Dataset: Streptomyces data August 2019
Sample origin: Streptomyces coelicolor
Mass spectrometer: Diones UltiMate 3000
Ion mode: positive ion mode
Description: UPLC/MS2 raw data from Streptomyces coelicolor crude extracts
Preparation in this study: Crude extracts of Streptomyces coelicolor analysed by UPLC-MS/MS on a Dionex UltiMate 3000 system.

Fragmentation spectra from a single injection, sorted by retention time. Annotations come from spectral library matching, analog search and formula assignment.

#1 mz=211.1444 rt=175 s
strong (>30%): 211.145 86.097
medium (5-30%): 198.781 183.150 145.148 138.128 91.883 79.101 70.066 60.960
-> C11H19N2O2+; most likely C11H18N2O2 as [M+H]+. No structure assigned.
Candidates for C11H18N2O2 [M+H]+, with the chance of each: 0.50 Cyclo(proline-leucine), CC(C)CC1NC(=O)C2CCCN2C1=O; 0.50 none of these
Annotated peaks: 70.066: C4H8N+; 86.097: C5H12N+; 138.128: C9H16N+; 183.150: C10H19N2O+; 211.145: precursor

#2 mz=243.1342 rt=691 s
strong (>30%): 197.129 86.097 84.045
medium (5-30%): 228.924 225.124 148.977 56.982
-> C11H19N2O4+; most likely C11H18N2O4 as [M+H]+. No structure assigned. Likely class: Carboxylic acids and derivatives.
Candidates for C11H18N2O4 [M+H]+, with the chance of each: 0.07 3-(5-butan-2-yl-3,6-dioxopiperazin-2-yl)propanoic acid, CCC(C)C1NC(=O)C(CCC(=O)O)NC1=O; 0.06 PyroglutamylIsoleucine, CCC(C)C(NC(=O)C1CCC(=O)N1)C(=O)O; 0.05 Pyroglutamylleucine, CC(C)CC(NC(=O)C1CCC(=O)N1)C(=O)O; 0.82 none of these
Annotated peaks: 84.045: C4H6NO+; 86.097: C5H12N+; 197.129: C10H17N2O2+; 225.124: C11H17N2O3+

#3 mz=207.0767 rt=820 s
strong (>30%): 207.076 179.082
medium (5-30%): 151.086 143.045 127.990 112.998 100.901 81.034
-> Tentative composition C10H11N2O3+.
Annotated peaks: 81.034: C5H5O+; 112.998: C3HN2O3+; 143.045: C5H7N2O3+; 151.086: C8H11N2O+; 179.082: C9H11N2O2+; 207.076: precursor

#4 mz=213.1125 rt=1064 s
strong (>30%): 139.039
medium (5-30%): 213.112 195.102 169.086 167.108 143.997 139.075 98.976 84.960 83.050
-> C11H17O4+; most likely C11H16O4 as [M+H]+. No structure assigned.
Candidates for C11H16O4 [M+H]+, with the chance of each: 0.22 Germicidin O, Cc1c(C(C)C(C)O)oc(=O)c(C)c1O; 0.17 Germicidin N, CCc1c(O)cc(C(C)C(C)O)oc1=O; 0.61 none of these
Annotated peaks: 83.050: C5H7O+; 139.039: C7H7O3+; 139.075: C8H11O2+; 167.108: C10H15O2+; 169.086: C9H13O3+; 195.102: C11H15O3+; 213.112: precursor

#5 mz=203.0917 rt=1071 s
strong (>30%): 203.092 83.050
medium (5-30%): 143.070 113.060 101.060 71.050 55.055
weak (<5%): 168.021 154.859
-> Composition C9H15O5+; not identified further.
Annotated peaks: 55.055: C4H7+; 71.050: C4H7O+; 83.050: C5H7O+; 101.060: C5H9O2+; 113.060: C6H9O2+; 143.070: C7H11O3+; 203.092: precursor

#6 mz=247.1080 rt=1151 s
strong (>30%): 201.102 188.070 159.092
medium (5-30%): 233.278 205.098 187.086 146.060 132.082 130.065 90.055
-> N-Acetyltryptophan, C13H14N2O3, [M+H]+, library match (level 2). SMILES CC(=O)NC(Cc1c[nH]c2ccccc12)C(=O)O.
Annotated peaks: 130.065: C9H8N+ indolylmethyl (quinolinium); 132.082: C9H10N+ from *Cc1c[nH]c2ccccc12; 146.060: C9H8NO+; 159.092: C10H11N2+ tryptophan immonium; 187.086: C11H11N2O+; 188.070: C11H10NO2+ from *C(Cc1c[nH]c2ccccc12)C(=O)O; 201.102: C12H13N2O+; 205.098: C11H13N2O2+

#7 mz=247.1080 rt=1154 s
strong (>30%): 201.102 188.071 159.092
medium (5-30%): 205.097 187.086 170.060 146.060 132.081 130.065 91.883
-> Neutral formula C13H14N2O3 ([M+H]+); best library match N-Acetyltryptophan, SMILES CC(=O)NC(Cc1c[nH]c2ccccc12)C(=O)O.
Annotated peaks: 130.065: C9H8N+ indolylmethyl (quinolinium); 132.081: C9H10N+ from *Cc1c[nH]c2ccccc12; 146.060: C9H8NO+; 159.092: C10H11N2+ tryptophan immonium; 170.060: C11H8NO+; 188.071: C11H10NO2+ from *C(Cc1c[nH]c2ccccc12)C(=O)O; 201.102: C12H13N2O+; 205.097: C11H13N2O2+

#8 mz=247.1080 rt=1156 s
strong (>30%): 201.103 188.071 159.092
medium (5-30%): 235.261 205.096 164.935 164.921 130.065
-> Putatively N-Acetyltryptophan (C13H14N2O3, [M+H]+): c1(CC(NC(C)=O)C(=O)O)c[nH]c2ccccc12.
Annotated peaks: 130.065: C9H8N+ indolylmethyl (quinolinium); 159.092: C10H11N2+ tryptophan immonium; 188.071: C11H10NO2+ from *C(Cc1c[nH]c2ccccc12)C(=O)O; 201.103: C12H13N2O+

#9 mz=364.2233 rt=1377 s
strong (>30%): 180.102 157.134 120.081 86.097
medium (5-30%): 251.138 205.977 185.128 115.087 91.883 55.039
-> C19H30N3O4+; most likely C19H29N3O4 as [M+H]+. No structure assigned.
Candidates for C19H29N3O4 [M+H]+, with the chance of each: 0.14 COC(=O)C(Cc1ccccc1)NC(=O)C(C)NC(=O)C(N)CC(C)C (in silico); 0.04 COC(=O)C(Cc1ccccc1)NC(=O)C(CC(C)C)NC(=O)C(C)N (in silico); 0.82 none of these
Annotated peaks: 86.097: C5H12N+; 115.087: C5H11N2O+; 120.081: C8H10N+; 157.134: C8H17N2O+; 180.102: C10H14NO2+; 185.128: C9H17N2O2+

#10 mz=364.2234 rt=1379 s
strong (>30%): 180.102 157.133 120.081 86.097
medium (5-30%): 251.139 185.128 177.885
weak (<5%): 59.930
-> C19H30N3O4+; most likely C19H29N3O4 as [M+H]+. No structure assigned.
Candidates for C19H29N3O4 [M+H]+, with the chance of each: 0.14 COC(=O)C(Cc1ccccc1)NC(=O)C(C)NC(=O)C(N)CC(C)C (in silico); 0.04 COC(=O)C(Cc1ccccc1)NC(=O)C(CC(C)C)NC(=O)C(C)N (in silico); 0.82 none of these
Annotated peaks: 86.097: C5H12N+; 120.081: C8H10N+; 157.133: C8H17N2O+; 180.102: C10H14NO2+; 185.128: C9H17N2O2+; 251.139: C13H19N2O3+

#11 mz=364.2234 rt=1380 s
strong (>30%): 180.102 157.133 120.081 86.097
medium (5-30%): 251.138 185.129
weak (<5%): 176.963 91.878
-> C19H30N3O4+; most likely C19H29N3O4 as [M+H]+. No structure assigned.
Candidates for C19H29N3O4 [M+H]+, with the chance of each: 0.14 COC(=O)C(Cc1ccccc1)NC(=O)C(C)NC(=O)C(N)CC(C)C (in silico); 0.04 COC(=O)C(Cc1ccccc1)NC(=O)C(CC(C)C)NC(=O)C(C)N (in silico); 0.82 none of these
Annotated peaks: 86.097: C5H12N+; 120.081: C8H10N+; 157.133: C8H17N2O+; 180.102: C10H14NO2+; 185.129: C9H17N2O2+

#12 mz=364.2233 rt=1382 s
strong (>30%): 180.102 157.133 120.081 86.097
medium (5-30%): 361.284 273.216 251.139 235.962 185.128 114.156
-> C19H30N3O4+; most likely C19H29N3O4 as [M+H]+. No structure assigned.
Candidates for C19H29N3O4 [M+H]+, with the chance of each: 0.14 COC(=O)C(Cc1ccccc1)NC(=O)C(C)NC(=O)C(N)CC(C)C (in silico); 0.04 COC(=O)C(Cc1ccccc1)NC(=O)C(CC(C)C)NC(=O)C(C)N (in silico); 0.82 none of these
Annotated peaks: 86.097: C5H12N+; 120.081: C8H10N+; 157.133: C8H17N2O+; 180.102: C10H14NO2+; 185.128: C9H17N2O2+; 251.139: C13H19N2O3+

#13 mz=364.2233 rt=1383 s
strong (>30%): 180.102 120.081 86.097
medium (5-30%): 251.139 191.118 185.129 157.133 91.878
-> C19H30N3O4+; most likely C19H29N3O4 as [M+H]+. No structure assigned.
Candidates for C19H29N3O4 [M+H]+, with the chance of each: 0.14 COC(=O)C(Cc1ccccc1)NC(=O)C(C)NC(=O)C(N)CC(C)C (in silico); 0.04 COC(=O)C(Cc1ccccc1)NC(=O)C(CC(C)C)NC(=O)C(C)N (in silico); 0.82 none of these
Annotated peaks: 86.097: C5H12N+; 120.081: C8H10N+; 157.133: C8H17N2O+; 180.102: C10H14NO2+; 185.129: C9H17N2O2+; 191.118: C11H15N2O+; 251.139: C13H19N2O3+

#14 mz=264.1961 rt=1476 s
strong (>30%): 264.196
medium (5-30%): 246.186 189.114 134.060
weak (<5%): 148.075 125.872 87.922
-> Unknown.

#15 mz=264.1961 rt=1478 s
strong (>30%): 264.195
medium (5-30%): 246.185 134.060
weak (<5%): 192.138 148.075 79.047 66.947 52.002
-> C16H26NO2+; most likely C16H25NO2 as [M+H]+. No structure assigned.
Annotated peaks: 134.060: C8H8NO+; 148.075: C9H10NO+; 192.138: C12H18NO+; 246.185: C16H24NO+; 264.195: precursor

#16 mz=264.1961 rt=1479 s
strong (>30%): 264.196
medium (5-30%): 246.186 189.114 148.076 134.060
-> C16H26NO2+; most likely C16H25NO2 as [M+H]+. No structure assigned.
Annotated peaks: 134.060: C8H8NO+; 148.076: C9H10NO+; 246.186: C16H24NO+; 264.196: precursor

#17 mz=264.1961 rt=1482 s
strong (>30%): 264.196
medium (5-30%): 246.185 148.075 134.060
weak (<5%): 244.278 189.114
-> C16H26NO2+; most likely C16H25NO2 as [M+H]+. No structure assigned.
Annotated peaks: 134.060: C8H8NO+; 148.075: C9H10NO+; 189.114: C12H15NO+•; 246.185: C16H24NO+; 264.196: precursor

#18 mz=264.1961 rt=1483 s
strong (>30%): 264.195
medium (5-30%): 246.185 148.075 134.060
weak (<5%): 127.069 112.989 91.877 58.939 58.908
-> C16H26NO2+; most likely C16H25NO2 as [M+H]+. No structure assigned.
Annotated peaks: 134.060: C8H8NO+; 148.075: C9H10NO+; 246.185: C16H24NO+; 264.195: precursor

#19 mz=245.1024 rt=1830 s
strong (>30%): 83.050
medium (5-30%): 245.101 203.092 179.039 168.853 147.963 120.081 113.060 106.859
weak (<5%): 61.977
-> Composition C11H17O6+; not identified further.
Annotated peaks: 83.050: C5H7O+; 113.060: C6H9O2+; 203.092: C9H15O5+; 245.101: precursor

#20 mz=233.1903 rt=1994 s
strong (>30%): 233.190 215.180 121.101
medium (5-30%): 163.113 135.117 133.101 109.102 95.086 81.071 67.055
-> Composition C16H25O+; not identified further.
Annotated peaks: 67.055: C5H7+; 81.071: C6H9+; 95.086: C7H11+; 109.102: C8H13+; 121.101: C9H13+; 133.101: C10H13+; 135.117: C10H15+; 163.113: C11H15O+; 215.180: C16H23+; 233.190: precursor
